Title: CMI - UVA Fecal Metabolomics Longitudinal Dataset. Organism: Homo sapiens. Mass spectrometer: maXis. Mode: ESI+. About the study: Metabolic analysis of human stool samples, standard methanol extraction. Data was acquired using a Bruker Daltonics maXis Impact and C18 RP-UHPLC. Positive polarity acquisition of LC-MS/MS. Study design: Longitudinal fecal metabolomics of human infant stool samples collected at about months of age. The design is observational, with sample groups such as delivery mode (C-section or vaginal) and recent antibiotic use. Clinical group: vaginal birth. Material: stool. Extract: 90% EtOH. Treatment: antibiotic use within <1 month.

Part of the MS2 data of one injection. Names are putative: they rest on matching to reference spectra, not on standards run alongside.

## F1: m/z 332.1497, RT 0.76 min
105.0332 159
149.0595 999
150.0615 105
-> [M+NH4]+ of C18H18O5: Diethylene glycol dibenzoate, O=C(OCCOCCOC(=O)c1ccccc1)c1ccccc1. Class: Benzene and substituted derivatives.
Candidates for C18H18O5 [M+NH4]+, with the chance of each: Diethylene glycol dibenzoate, O=C(OCCOCCOC(=O)c1ccccc1)c1ccccc1 (97%) | something else (3%)
Assigned peaks: 105.0332 C7H5O+ benzoyl | 149.0595 C9H9O2+ (piece *CCOC(=O)c1ccccc1)

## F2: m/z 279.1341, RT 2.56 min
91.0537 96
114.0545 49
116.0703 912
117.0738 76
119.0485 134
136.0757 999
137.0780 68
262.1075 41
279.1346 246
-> tyrosyl-proline, C14H18N2O4, [M+H]+, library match (level 2). SMILES c1cc(O)ccc1CC(N)C(=O)N1CCCC1C(=O)O A positional isomer or stereoisomer could give the same spectrum.
Assigned peaks: 91.0537 C7H7+ benzyl/tropylium | 114.0545 C5H8NO2+ (piece *N1CCCC1C(=O)O) | 116.0703 C5H10NO2+ (piece *N1CCCC1C(=O)O) | 119.0485 C8H7O+ (loss of C6H12N2O3) | 136.0757 C8H10NO+ tyrosine immonium | 262.1075 C14H16NO4+ (loss of NH3) | 279.1346 C14H19N2O4+ (precursor)

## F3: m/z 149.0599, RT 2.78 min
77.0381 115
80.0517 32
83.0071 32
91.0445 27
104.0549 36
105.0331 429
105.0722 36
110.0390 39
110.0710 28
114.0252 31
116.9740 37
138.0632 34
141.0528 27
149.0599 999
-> Ion formula C9H9O2+; adduct and structure open. Possibly formed in the source.
Assigned peaks: 77.0381 C6H5+ (loss of C3H4O2) | 105.0331 C7H5O+ (loss of C2H4O) | 149.0599 C9H9O2+ (precursor)
